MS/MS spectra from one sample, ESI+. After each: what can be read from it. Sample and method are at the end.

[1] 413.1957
69.0340 9 C4H5O+
83.0495 9 C5H7O+
107.0854 12 C8H11+
111.0442 11 C6H7O2+
111.9219 4
119.0860 22 C9H11+
129.0546 6 C6H9O3+
133.0649 100 C9H9O+
135.0802 9 C9H11O+
222.2599 9
Annotation?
Ion formula probably C24H29O6+. RT = 294 s

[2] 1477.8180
102.0552 17 C4H8NO2+
115.0870 43 C5H11N2O+
124.1122 6
136.0760 24 C8H10NO+
198.1221 9
226.1183 48 C10H16N3O3+
235.1421 5
243.1125 11 C14H15N2O2+
246.1234 6 C13H16N3O2+
249.1612 8 C14H21N2O2+
264.1331 6
303.3079 10
303.3445 12
326.1516 7
344.1639 6
389.1814 7 C18H29O9+
661.4070 7
721.9575 8
731.3461 6
952.4716 10
980.4682 23
1094.5408 21
1144.6643 6
1378.7455 12
1449.8015 18 C72H111N11O20+•
1459.7869 19 C73H109N11O20+•
1477.8213 100 C73H113N12O20+ precursor
Identity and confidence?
Level 3: related to the [M+H]+ ion of Plipistatin, CCCCCCCCCCCCCC(O)CC(=O)NC(CCC(=O)O)C(=O)NC(CCCN)C(=O)NC1Cc2ccc(cc2)OC(=O)C(C(C)CC)NC(=O)C(Cc2ccc(O)cc2)NC(=O)C(CCC(N)=O)NC(=O)C2CCCN2C(=O)C(C)NC(=O)C(CCC(=O)O)NC(=O)C(C(C)O)NC1=O, with +CH2 (+14.0157 Da). Ion C73H113N12O20+, neutral C73H112N12O20. Treat the relationship as a lead only. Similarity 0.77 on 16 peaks. RT = 301 s

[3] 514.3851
56.0502 3
70.0658 72 C4H8N+
71.0855 3
84.0450 43 C4H6NO+
102.0554 77 C4H8NO2+
115.0869 100 C5H11N2O+
116.0709 73 C5H10NO2+
133.0973 55 C5H13N2O2+
181.0969 3
190.0876 5 C11H12NO2+
220.2223 3
226.1188 9 C10H16N3O3+
227.1032 4 C10H15N2O4+
244.1279 5
258.1481 12
514.3823 6 C27H52N3O6+ precursor
What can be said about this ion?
The ion is C27H52N3O6+. Class: Carboxylic acids and derivatives. RT = 302 s

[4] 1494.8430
115.0868 50 C5H11N2O+
116.0904 7
124.1119 9 C8H14N+
136.0758 26 C8H10NO+
137.0797 8
169.1336 9 C9H17N2O+
198.1238 7 C9H16N3O2+
208.1071 5
226.1185 41 C10H16N3O3+
227.1218 14
231.0972 7 C9H15N2O5+
246.1234 5 C13H16N3O2+
247.1079 13 C13H15N2O3+
249.1604 11 C14H21N2O2+
389.1815 10 C18H29O9+
390.1799 6 C19H20N9O+
520.2752 8
607.3030 5
995.4982 8
996.4799 6
997.4779 6
1110.5757 9
1111.5640 6
1395.7537 17 C68H105N11O20+•
1459.7831 9
1466.8698 21
1476.8280 18
1494.8438 100 C73H116N13O20+ precursor
Identity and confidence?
The ion is C73H116N13O20+. This ion alone may not settle the call. RT = 306 s

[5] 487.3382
74.0971 4 C4H12N+
84.0449 48 C4H6NO+
86.0967 11 C5H12N+
102.0554 100 C4H8NO2+
106.1265 3
132.1018 6 C6H14NO2+
209.1900 4
220.7523 4
220.7781 13
226.2162 21 C14H28NO+
244.2260 4
328.2469 6
356.2405 3
What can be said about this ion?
C25H47N2O7+; most likely C25H46N2O7 as [M+H]+. No structure assigned. Class: Carboxylic acids and derivatives. RT = 332 s.
Candidates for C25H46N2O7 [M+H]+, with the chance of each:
  Gageotetrin A, CCC(C)CCCCCCCC(O)CC(=O)NC(CCC(=O)O)C(=O)NC(CC(C)C)C(=O)O (13%)
  CCCCCCCCCCCC(O)CC(=O)NC(CCC(=O)O)C(=O)NC(CC(C)C)C(=O)O (in silico) (6%)
  CCCCCCCCCCCC(O)CC(=O)NC(CCC(=O)O)C(=O)NC(C(=O)O)C(C)CC (in silico) (3%)
  other (78%)

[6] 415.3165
74.0968 5 C4H12N+
83.0858 6 C6H11+
84.0449 58 C4H6NO+
97.1014 6 C7H13+
102.0553 100 C4H8NO2+
119.0855 28 C9H11+
129.0657 8 C5H9N2O2+
130.0503 23 C5H8NO3+
147.0760 6 C5H11N2O3+
180.1709 4
222.2217 3
242.0423 4
268.2618 15
303.3440 4
340.3707 5
Which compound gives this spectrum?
Ion formula probably C22H43N2O5+. Class: Carboxylic acids and derivatives. RT = 339 s

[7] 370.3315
56.0497 5 C3H6N+
57.0704 7 C4H9+
74.0970 100 C4H12N+
84.0449 37 C4H6NO+
102.0552 37 C4H8NO2+
112.9237 5
219.1881 13
219.2141 28
224.7813 6
303.3345 8
Identity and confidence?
The ion is C22H44NO3+. RT = 339 s

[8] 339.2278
55.0548 5 C4H7+
69.0700 2
83.0497 62 C5H7O+
83.0860 8 C6H11+
95.0858 2
97.1009 2
109.1011 4
128.0705 5 C6H10NO2+
182.1903 100 C12H24N+ (C6H7NO4 lost)
217.7468 8
274.1413 2
292.2275 8
Identity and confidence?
Ion formula probably C18H31N2O4+. RT = 362 s

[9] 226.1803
55.0550 17
57.0706 10
67.0549 47
69.0705 23
79.0548 24 C6H7+ (C7H17NO2 lost)
81.0704 100 C6H9+ (C7H15NO2 lost)
83.0860 31 C6H11+ (C7H13NO2 lost)
91.0544 13 C7H7+ (C6H17NO2 lost)
93.0704 48 C7H9+ (C6H15NO2 lost)
95.0860 87 C7H11+ (C6H13NO2 lost)
97.0650 15 C6H9O+ (C7H15NO lost)
97.1015 13 C7H13+ (C6H11NO2 lost)
105.0700 10 C8H9+ (C5H15NO2 lost)
107.0859 56 C8H11+ (C5H13NO2 lost)
109.1014 9 C8H13+ (C5H11NO2 lost)
111.0800 13 C7H11O+ (C6H13NO lost)
121.1013 29 C9H13+ (C4H11NO2 lost)
131.0859 40 C10H11+ (C3H13NO2 lost)
135.1161 9 C10H15+ (C3H9NO2 lost)
147.1167 12 C11H15+ (C2H9NO2 lost)
149.1320 19 C11H17+ (C2H7NO2 lost)
163.1485 31 C12H19+ (CH5NO2 lost)
173.1327 58 C13H17+ (2 H2O + NH3 lost)
180.1742 15 C12H22N+ (CH2O2 lost)
191.1429 15 C13H19O+ (H2O + NH3 lost)
209.1534 16 C13H21O2+ (NH3 lost)
218.9384 27
226.1798 26 C13H24NO2+ precursor
Best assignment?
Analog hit: Brassylic acid | O=C(O)CCCCCCCCCCCC(=O)O | [M+H-H2O]+ | delta -0.9840 | +HN -O. Ion formula C13H24NO2+. The formula is firmer than the structure. RT = 374 s

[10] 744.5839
55.0547 10 C4H7+
57.0705 51 C4H9+
71.0862 34 C5H11+
73.0652 18 C4H9O+
85.1016 22 C6H13+
87.0445 15 C4H7O2+
89.0602 100 C4H9O2+
101.0961 22 C6H13O+
113.1326 8 C8H17+
117.0913 10 C6H13O2+
133.0861 16 C6H13O3+
145.1220 13 C8H17O2+
180.9262 6
303.3529 8
Identity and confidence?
C38H82NO12+; most likely C38H78O12 as [M+NH4]+. No structure assigned. Class: Organooxygen compounds. RT = 377 s.
Candidates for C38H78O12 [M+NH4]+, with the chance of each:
  CCCCCCCCCCCCOCCOCCOCCOCCOCCOCCOCCOCCOCCOCCOCCOCCCC (48%)
  CCCCCCCCCCCCCCCCOCCOCCOCCOCCOCCOCCOCCOCCOCCOCCOCCO (14%)
  other (38%)

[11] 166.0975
83.0606 7 C4H7N2+ (C4H5NO lost)
84.0446 9 C4H6NO+ (C4H6N2 lost)
102.9563 3
115.9641 14
116.9722 7
120.0807 6
124.0870 100 C6H10N3+ (C2H2O lost)
125.0711 7 C6H9N2O+ (C2H3N lost)
133.9751 6
145.8610 3
148.0868 8 C8H10N3+ (H2O lost)
149.0905 5
166.0978 32 C8H12N3O+ precursor
What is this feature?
The ion is C8H12N3O+. Class: Organonitrogen compounds. RT = 487 s

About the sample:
The study covers: Botrytis cinerea, Bacillus subtilis
Mass spectrometer: Q Exactive HF
Study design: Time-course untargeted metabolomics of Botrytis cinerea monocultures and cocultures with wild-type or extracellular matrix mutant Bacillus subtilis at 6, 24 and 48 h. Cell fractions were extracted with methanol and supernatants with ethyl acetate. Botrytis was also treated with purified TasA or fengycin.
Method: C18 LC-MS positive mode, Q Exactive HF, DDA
Data set: Botrytis-Bacillus - Interaction
Keywords: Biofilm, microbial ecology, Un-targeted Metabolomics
